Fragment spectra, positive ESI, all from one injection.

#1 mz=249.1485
30-100%	249.1491 [precursor] 189.1275 [C13H17O+ (C2H4O2 lost)] 191.1068 [C12H15O2+ (C3H6O lost)] 231.1376 [C15H19O2+ (H2O lost)]
5-30%	111.0805 [C7H11O+] 123.0804 [C8H11O+] 109.0648 [C7H9O+] 131.0858 [C10H11+] 173.0962 [C12H13O+ (C3H8O2 lost)] 163.1116 [C11H15O+ (C4H6O2 lost)] 207.1382 [C13H19O2+ (C2H2O lost)] 159.0806 [C11H11O+ (C4H10O2 lost)] 145.1015 [C11H13+] 167.1067 [C10H15O2+ (C5H6O lost)] 171.1173 [C13H15+ (C2H6O3 lost)] 119.0856 [C9H11+] 187.0758 [C12H11O2+ (C3H10O lost)] 161.0964 [C11H13O+ (C4H8O2 lost)] 213.1276 [C15H17O+ (2 H2O lost)] 135.0806 [C9H11O+] 121.0646 [C8H9O+] 189.0916 [C12H13O2+ (C3H8O lost)] 149.0970 [C10H13O+] 99.0441 [C5H7O2+] 209.0787 107.0857 [C8H11+] 95.0856 [C7H11+] 133.1015 [C10H13+]
Result: The ion is C15H21O3+. Eluted at 2.4 min.

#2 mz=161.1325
30-100%	119.0857 [C9H11+ (C3H6 lost)] 161.1327 [precursor] 105.0700 [C8H9+ (C4H8 lost)] 133.1013 [C10H13+ (C2H4 lost)]
5-30%	91.0544 [C7H7+ (C5H10 lost)] 133.0650 143.0857 62.0605 55.0549 [C4H7+] 81.0700 [C6H9+ (C6H8 lost)] 120.0889 69.0703 [C5H9+ (C7H8 lost)] 93.0699 [C7H9+ (C5H8 lost)]
0-5%	150.0621 56.9654 117.0699 [C9H9+ (C3H8 lost)] 121.1013 [C9H13+ (C3H4 lost)] 146.0727 115.0544 134.1043 131.0855 55.0184 128.0620 79.0547 99.0804
Result: The ion is C12H17+. Eluted at 2.4 min.

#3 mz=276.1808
30-100%	172.1334 [C9H18NO2+] 276.1821 [precursor] 198.1491 [C11H20NO2+ (C2H6O3 lost)] 216.1600 [C11H22NO3+ (C2H4O2 lost)] 86.0602 [C4H8NO+] 258.1702 [C13H24NO4+ (H2O lost)] 202.0864
5-30%	87.0442 [C4H7O2+] 154.1227 [C9H16NO+] 95.0858 [C7H11+] 159.0918 60.0448 [C2H6NO+] 138.0552 [C7H8NO2+] 109.1014 [C8H13+] 130.1226 [C7H16NO+] 184.0760 189.1283 98.0602 [C5H8NO+] 142.0780 [C11H10+•] 174.0757 [C7H12NO4+] 222.1495 [C13H20NO2+ (3 H2O lost)] 231.0327 135.0442 [C8H7O2+] 104.0707 [C4H10NO2+] 203.0893 119.0860 [C9H11+] 109.0649 [C7H9O+] 199.1506
Result: Ion C13H26NO5+, likely [M+H]+ of C13H25NO5; structure open. Eluted at 2.4 min.

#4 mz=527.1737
30-100%	527.1743 [precursor]
5-30%	220.0711 [C10H13NaO4+•] 329.0846 [C12H18NaO9+] 465.1742 [C21H30NaO10+ (CH2O3 lost)] 221.0788 [C10H14NaO4+] 383.1306 [C16H24NaO9+] 467.1516 [C20H28NaO11+ (C2H4O2 lost)] 185.0423 [C6H10NaO5+]
0-5%	267.0847 [C11H16NaO6+] 189.0525 [C9H10NaO3+] 227.0527 [C8H12NaO6+] 169.0471 [C6H10NaO4+] 311.0735 [C12H16NaO8+] 269.0644 [C10H14NaO7+] 425.1428 [C18H26NaO10+] 466.1755 167.0318 [C6H8NaO4+] 330.0866 205.0463 509.1617 502.6543
Result: Ion C22H32NaO13+, likely [M+Na]+ of C22H32O13; structure open. Class: Saccharolipids. Eluted at 2.4 min.
Ranked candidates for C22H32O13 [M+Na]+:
10% COc1cc(CCO)cc(OC)c1OC1OC(COC(=O)CC(C)(O)CC(=O)O)C(O)C(O)C1O (in silico)
4% COc1cc(CC(O)CO)ccc1OC1OC(COC(=O)CC(C)(O)CC(=O)O)C(O)C(O)C1O (in silico)
86% other

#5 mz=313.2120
30-100%	313.2124 [precursor] 295.2016 [C16H27N2O3+ (H2O lost)] 277.1913 [C16H25N2O2+ (2 H2O lost)]
5-30%	223.1445 [C12H19N2O2+ (C4H10O2 lost)] 151.0391 [C8H7O3+] 205.1339 177.1391 [C11H17N2+] 259.1808 [C16H23N2O+ (3 H2O lost)]
0-5%	296.2061 70.0655 [C4H8N+] 278.1954 224.1503 112.0870 181.0500 295.0833
Result: Best ion formula, uncertain: C16H29N2O4+. This ion alone may not settle the call. Eluted at 2.4 min.

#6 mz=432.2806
30-100%	89.0599 [C4H9O2+] 133.0861 [C6H13O3+]
5-30%	178.0867 [C10H12NO2+] 181.0504 [C9H9O4+] 371.2285 [C16H35O9+ (C2H7NO lost)] 177.1128 [C8H17O4+] 87.0444 [C4H7O2+] 401.1234 70.0656 86.0966 55.0548 [C4H7+] 332.1496 101.0601 [C5H9O2+]
0-5%	167.0708 [C9H11O3+] 72.0812 83.0494 207.0647 314.1390 107.0497 150.8325 398.1283 191.0707 91.0549 93.9567 300.1477 119.0863 84.0812 80.0900
Result: The ion is C18H42NO10+. Class: Organooxygen compounds. Eluted at 2.4 min.

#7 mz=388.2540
30-100%	89.0598 [C4H9O2+] 133.0860 [C6H13O3+]
5-30%	177.1124 [C8H17O4+] 371.2281 [C16H35O9+ (NH3 lost)]
0-5%	87.0442 [C4H7O2+]
Result: Best structure, with high confidence: Octaethylene glycol, OCCOCCOCCOCCOCCOCCOCCOCCO (C16H34O9, [M+NH4]+). Class: Organooxygen compounds. Eluted at 2.5 min.
Ranked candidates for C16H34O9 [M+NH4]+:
90% Octaethylene glycol, OCCOCCOCCOCCOCCOCCOCCOCCO
10% other

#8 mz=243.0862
30-100%	155.0705 [C8H11O3+ (C3H4O3 lost)] 181.0497 [C9H9O4+ (C2H6O2 lost)] 140.0469 [C7H8O3+•] 95.0492 [C6H7O+] 123.0805 [C8H11O+] 109.0650 [C7H9O+]
5-30%	207.0654 [C11H11O4+ (2 H2O lost)] 193.0500 [C10H9O4+ (CH6O2 lost)] 165.0548 [C9H9O3+ (C2H6O3 lost)] 137.0599 [C8H9O2+] 195.0655 [C10H11O4+ (CH4O2 lost)] 153.0913 [C9H13O2+ (C2H2O4 lost)] 123.0443 [C7H7O2+] 95.0856 [C7H11+] 225.0765 [C11H13O5+ (H2O lost)] 81.0336 [C5H5O+] 81.0701 [C6H9+] 99.0442 [C5H7O2+] 109.0286 [C6H5O2+] 149.0962 61.0289 [C2H5O2+] 180.0417 [C9H8O4+•] 133.0286 [C8H5O2+] 179.0707 [C10H11O3+ (CH2O2 + H2O lost)] 151.0757 [C9H11O2+ (C2H4O4 lost)] 207.1384 98.0602 125.0963 [C8H13O+]
Result: The ion is C11H15O6+. Eluted at 2.5 min.

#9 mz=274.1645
30-100%	114.0551 [C5H8NO2+] 160.0607 [C6H10NO4+] 142.0501 [C6H8NO3+]
5-30%	87.0442 [C4H7O2+] 274.1654 [precursor] 112.0758 [C6H10NO+] 86.0602 [C4H8NO+]
0-5%	202.0863 74.0239 [C2H4NO2+] 228.1595 [C12H22NO3+ (CH2O2 lost)] 159.0915 130.0865 132.0293 99.0805 184.0762 215.0820
Result: Ion C13H24NO5+, likely [M+H]+ of C13H23NO5; structure open. Class: Carboxylic acids and derivatives. Eluted at 2.5 min.
Ranked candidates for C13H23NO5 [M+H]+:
21% CCCCCC(=O)CC(NCCCC(=O)O)C(=O)O (in silico)
79% other

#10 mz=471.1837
30-100%	471.1843 [precursor]
5-30%	234.0866 [C11H15NaO4+•] 185.0422 [C6H10NaO5+] 259.0788 [C9H16NaO7+]
0-5%	441.1732 [C19H30NaO10+ (CH2O lost)] 113.0211 [C3H6NaO3+] 95.0105 [C3H4NaO2+] 235.0921 219.0633 [C10H12NaO4+] 203.0527 [C6H12NaO6+] 277.1049 [C13H18NaO5+] 201.0374 [C6H10NaO6+] 112.0133 189.0525 [C9H10NaO3+] 83.0106 [C2H4NaO2+] 84.0183 96.0182 440.1667 157.0477 [C5H10NaO4+] 309.1307 396.1404 70.0654 184.0733 126.0289 82.0390 202.0448
Result: Ion C20H32NaO11+, likely [M+Na]+ of C20H32O11; structure open. Class: Benzene and substituted derivatives. Eluted at 2.5 min.
Ranked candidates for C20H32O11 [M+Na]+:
19% COc1cc(CCCO)cc(OC)c1OC(CO)COC1OC(CO)C(O)C(O)C1O (in silico)
13% COc1cc(OC(CO)COC2OC(CO)C(O)C(O)C2O)c(OC)cc1CCCO
68% other

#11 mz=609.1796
30-100%	609.1801 [precursor] 205.0474 [C9H10NaO4+] 267.0837 [C11H16NaO6+]
5-30%	365.0842 [C15H18NaO9+] 266.0756
0-5%	84.0808 70.0654 281.1967 230.2856 514.4248 65.9309
Result: Ion C26H34NaO15+, likely [M+Na]+ of C26H34O15; structure open. Class: Tannins. Eluted at 2.5 min.
Ranked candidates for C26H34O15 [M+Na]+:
22% COc1cc(C(=O)OCC2OC(OC(CO)C(O)c3cc(OC)c(O)c(OC)c3)C(O)C(O)C2O)cc(OC)c1O
15% COc1cc(C(=O)OCC2OC(Oc3c(OC)cc(C(O)C(O)CO)cc3OC)C(O)C(O)C2O)cc(OC)c1O (in silico)
63% other

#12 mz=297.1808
30-100%	141.0660 [C6H9N2O2+]
5-30%	279.1201 193.1340 [C11H17N2O+] 279.1738 250.1437 [C14H20NO3+ (CH5NO lost)] 232.1342 [C14H18NO2+ (CH7NO2 lost)] 278.1396 70.0655 [C4H8N+] 87.0443 [C4H7O2+] 211.1445 [C11H19N2O2+ (C4H6O2 lost)] 95.0492 [C6H7O+] 109.0651 [C7H9O+] 99.0442 [C5H7O2+] 81.0702 [C6H9+] 124.0396 [C6H6NO2+] 79.0544 [C6H7+] 101.0598 [C5H9O2+] 107.0859 [C8H11+] 123.0807 [C8H11O+] 260.1287 136.0755 [C8H10NO+] 95.0862 [C7H11+] 71.0495 [C4H7O+]
Result: Best ion formula, uncertain: C15H25N2O4+. Eluted at 2.5 min.

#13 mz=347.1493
30-100%	175.0758 [C11H11O2+] 167.0707 [C9H11O3+] 181.0864 [C10H13O3+] 137.0600 [C8H9O2+] 147.0443 [C9H7O2+] 149.0601 [C9H9O2+] 121.0651 [C8H9O+]
5-30%	299.0919 [C17H15O5+ (C2H8O lost)] 193.0501 [C10H9O4+] 153.0547 [C8H9O3+] 107.0495 [C7H7O+] 301.1074 [C17H17O5+ (C2H6O lost)] 150.0680 [C9H10O2+•] 147.0807 [C10H11O+] 180.0788 [C10H12O3+•] 157.0651 [C11H9O+] 161.0597 [C10H9O2+] 329.1020 163.0753 [C10H11O2+] 179.0708 [C10H11O3+] 193.0863 [C11H13O3+] 123.0444 [C7H7O2+] 151.0761 [C9H11O2+] 271.0962 [C16H15O4+ (C3H8O2 lost)] 129.0700 [C10H9+] 207.0652 [C11H11O4+] 93.0702 [C7H9+] 91.0545 [C7H7+]
Result: The ion is C19H23O6+. Eluted at 2.5 min.

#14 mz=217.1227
30-100%	199.1122 [C14H15O+ (H2O lost)] 217.1229 [precursor] 171.1172 [C13H15+ (CH2O2 lost)]
5-30%	156.0937 [C12H12+•] 69.0339 [C4H5O+] 119.0858 [C9H11+ (C5H6O2 lost)] 123.0807 [C8H11O+ (C6H6O lost)] 181.1014 [C14H13+ (2 H2O lost)] 143.0859 [C11H11+ (C3H6O2 lost)] 189.1279 [C13H17O+ (CO lost)] 184.0887 95.0493 [C6H7O+] 131.0859 [C10H11+ (C4H6O2 lost)] 175.1121 [C12H15O+ (C2H2O lost)] 157.1017 [C12H13+ (C2H4O2 lost)] 135.0806 [C9H11O+ (C5H6O lost)] 200.1156 145.1017 [C11H13+ (C3H4O2 lost)] 166.0780 173.1326 [C13H17+ (CO2 lost)]
0-5%	107.0857 [C8H11+] 105.0701 [C8H9+] 147.0807 [C10H11O+ (C4H6O lost)] 87.0442 [C4H7O2+] 129.0701 93.0701 121.0649 161.0966
Result: The ion is C14H17O2+. Eluted at 2.5 min.

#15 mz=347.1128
30-100%	137.0600 [C8H9O2+] 149.0601 [C9H9O2+] 299.0920 [C17H15O5+ (CH4O2 lost)] 193.0498 [C10H9O4+]
5-30%	150.0680 [C9H10O2+•] 147.0444 [C9H7O2+] 121.0651 [C8H9O+] 175.0759 [C11H11O2+] 329.1021 [C18H17O6+ (H2O lost)] 167.0706 [C9H11O3+] 119.0495 [C8H7O+] 181.0860 [C10H13O3+] 162.0678 [C10H10O2+•] 181.0501 [C9H9O4+] 297.0779 114.0555 207.0657 [C11H11O4+] 161.0601 [C10H9O2+] 151.0758 [C9H11O2+] 179.0708 [C10H11O3+] 347.1140 [precursor] 160.0615 153.0549 [C8H9O3+] 142.0502 91.0545 [C7H7+] 180.0784 192.0784 123.0441 [C7H7O2+]
Result: The ion is C18H19O7+. Eluted at 2.5 min.
Ranked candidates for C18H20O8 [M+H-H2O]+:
10% guaiacylglycerol-beta-vanillic acid ether, COc1cc(C(O)C(CO)Oc2ccc(C(=O)O)cc2OC)ccc1O
90% other

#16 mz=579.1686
30-100%	167.0706 [C9H11O3+] 579.1691 [precursor]
5-30%	181.0494 [C9H9O4+] 173.0603 [C11H9O2+] 387.1451 [C21H23O7+] 205.0467 [C9H10NaO4+] 417.1561 [C22H25O8+] 237.0735 [C10H14NaO5+] 355.3815 321.1459 [C19H22NaO3+]
0-5%	86.8762
Result: Ion C25H32NaO14+, likely [M+Na]+ of C25H32O14; structure open. Eluted at 2.5 min.

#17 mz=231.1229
30-100%	83.0858 [C6H11+] 175.0969 [C8H15O4+ (C3H4O lost)] 111.0807 [C7H11O+] 173.0964
5-30%	231.1224 [precursor] 157.0865 [C8H13O3+ (C3H6O2 lost)] 55.0549 [C4H7+] 171.1170 213.1286 129.0912 [C7H13O2+] 69.0704 [C5H9+] 57.0341 [C3H5O+] 212.1158 184.1693 139.0755 [C8H11O2+ (C3H8O3 lost)] 121.0648 [C8H9O+] 189.1280 95.0858 [C7H11+] 145.1015 93.0701 [C7H9+] 212.1654 86.0967 202.1314 185.1330 131.0861 [C10H11+] 72.0812 161.0964 67.0546 [C5H7+]
Result: The ion is C11H19O5+. Eluted at 2.6 min.
Ranked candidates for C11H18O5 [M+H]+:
22% 8-(oxiran-2-ylmethoxy)-8-oxooctanoic acid, O=C(O)CCCCCCC(=O)OCC1CO1
78% other

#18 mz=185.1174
30-100%	121.1014 [C9H13+ (CH2O2 + H2O lost)] 71.0495 [C4H7O+] 139.1120 [C9H15O+ (CH2O2 lost)] 81.0702 [C6H9+] 123.1171 [C9H15+ (CH2O3 lost)] 125.0599 [C7H9O2+ (C3H8O lost)]
5-30%	153.0551 167.1070 [C10H15O2+ (H2O lost)] 157.1015 185.1173 [precursor] 107.0492 [C7H7O+ (C3H10O2 lost)] 95.0858 [C7H11+ (C3H6O3 lost)] 128.0233 149.0964 [C10H13O+ (2 H2O lost)] 168.1385 93.0700 [C7H9+ (C3H8O3 lost)] 56.9653 97.0648 [C6H9O+ (C4H8O2 lost)] 143.0861 122.1049 68.0500 99.0441 [C5H7O2+ (C5H10O lost)] 109.0286 154.0634 98.9756 79.0545 [C6H7+] 86.0967 107.0859 [C8H11+ (C2H6O3 lost)]
Result: The ion is C10H17O3+. Eluted at 2.6 min.

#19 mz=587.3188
30-100%	213.1238 [C10H17N2O3+] 70.0656 [C4H8N+]
5-30%	116.0709 [C5H10NO2+] 101.0712 [C4H9N2O+] 120.0812 [C8H10N+] 219.1498 [C13H19N2O+] 84.0446 [C4H6NO+] 72.0812 [C4H10N+] 247.1448 [C14H19N2O2+]
0-5%	323.1715 [C15H23N4O4+] 214.1273 375.2028 [C19H27N4O4+] 209.0931 181.0975
Result: Ion C29H43N6O7+, likely [M+H]+ of C29H42N6O7; structure open. Class: Polypeptides. Eluted at 2.6 min.
Ranked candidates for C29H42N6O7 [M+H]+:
15% CC(C)C(NC(=O)C(N)Cc1ccccc1)C(=O)NC(CCC(N)=O)C(=O)N1CCCC1C(=O)N1CCCC1C(=O)O (in silico)
85% other

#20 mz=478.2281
30-100%	115.0392 [C5H7O3+] 107.0493 [C7H7O+] 133.0499 [C5H9O4+] 97.0286 [C5H5O2+] 87.0443 [C4H7O2+] 85.0287 [C4H5O2+] 149.0602 [C9H9O2+] 69.0339 [C4H5O+]
5-30%	149.0969 [C10H13O+] 173.0963 [C12H13O+] 150.0762 [C5H12NO4+] 173.0601 [C11H9O2+] 203.0702 [C12H11O3+] 245.1180 [C15H17O3+] 145.0496 [C6H9O4+] 191.1064 [C12H15O2+]
0-5%	131.0496 [C9H7O+] 127.0394 [C6H7O3+] 185.0963 [C13H13O+] 55.0547 [C4H7+] 57.0341 [C3H5O+] 137.0605 [C8H9O2+] 70.0657 447.3471 99.0441 [C5H7O2+] 123.0444 275.8132 89.0600
Result: [M+NH4]+ of C21H32O11; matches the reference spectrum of CC(CCc1ccc(O)cc1)OC1OC(COC2OCC(O)(CO)C2O)C(O)C(O)C1O. Regioisomers cannot be ruled out by MS2. Class: Lipids and lipid-like molecules > Fatty Acyls. Eluted at 2.6 min.

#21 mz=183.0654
30-100%	123.0442 [C7H7O2+ (C2H4O2 lost)] 95.0493 [C6H7O+ (C3H4O3 lost)]
5-30%	140.0470 [C7H8O3+•] 155.0705 [C8H11O3+ (CO lost)] 183.0659 [precursor]
0-5%	124.0476 67.0547 96.0525 105.0449 99.0442
Result: Ion C9H11O4+, likely [M+H]+ of C9H10O4; structure open. Eluted at 2.6 min.
Ranked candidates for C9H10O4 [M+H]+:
29% Syringaldehyde, COc1cc(C=O)cc(OC)c1O
3% 5-hydroxy-2,4-dimethoxybenzaldehyde, COc1cc(OC)c(C=O)cc1O
3% 4-hydroxy-2,5-dimethoxybenzaldehyde, COc1cc(C=O)c(OC)cc1O
65% other

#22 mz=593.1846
30-100%	593.1837 [precursor]
5-30%	250.0813 [C11H15NaO5+•] 205.0477 [C9H10NaO4+] 251.0897 [C11H16NaO5+] 233.0428 [C10H10NaO5+] 219.0631 [C10H12NaO4+] 365.0848 [C15H18NaO9+] 514.2764 431.1362 83.0496 [C5H7O+] 72.0811
0-5%	91.0543 [C7H7+] 137.0604 [C8H9O2+] 181.0489 [C9H9O4+] 263.0555 [C13H11O6+] 177.1409 224.7759 53.9531
Result: Ion C26H34NaO14+, likely [M+Na]+ of C26H34O14; structure open. Eluted at 2.7 min.
Ranked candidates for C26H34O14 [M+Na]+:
11% COc1cc(C(=O)OCC2OC(Oc3c(OC)cc(CC(O)CO)cc3OC)C(O)C(O)C2O)cc(OC)c1O (in silico)
89% other

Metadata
Species: Homo sapiens
Acquired on: Q Exactive
Preparation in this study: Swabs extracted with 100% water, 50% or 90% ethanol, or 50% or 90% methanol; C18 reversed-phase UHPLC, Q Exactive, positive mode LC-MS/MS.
Swab type: S3
Material: feces
Extract: 100% water
Method: C18 RP-UHPLC Q Exactive positive
Study: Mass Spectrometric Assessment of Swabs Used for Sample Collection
